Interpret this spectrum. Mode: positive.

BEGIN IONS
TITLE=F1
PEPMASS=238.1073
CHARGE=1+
89.0598 204 C4H9O2+
101.0599 56 C5H9O2+
105.0338 125 C7H5O+
123.0446 49 C7H7O2+
133.0865 104 C6H13O3+
146.0966 162 C10H12N+ (loss of C2H4O4)
163.0757 93 C10H11O2+ (loss of C2H5NO2)
164.1071 224 C10H14NO+ (loss of C2H2O3)
174.0918 71 C11H12NO+ (loss of CH2O2 + H2O)
179.0710 65 C10H11O3+ (loss of C2H5NO)
192.1023 999 C11H14NO2+ (loss of CH2O2)
193.1059 93
194.1185 67 C11H16NO2+ (loss of CO2)
196.1455 60
210.1126 176 C11H16NO3+ (loss of CO)
220.0973 44 C12H14NO3+ (loss of H2O)
221.1288 71
238.1071 199 precursor
END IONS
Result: Composition C12H16NO4+; not identified further. Class: Carboxylic acids and derivatives. Retention 78 s.

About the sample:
Organism or sample type: Homo sapiens
MS platform: Q Exactive
Study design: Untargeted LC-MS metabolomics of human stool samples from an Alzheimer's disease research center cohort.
This injection: material: stool
Dataset: U19 Stanford ADRC Samples
Tags: metabolomics, stool samples
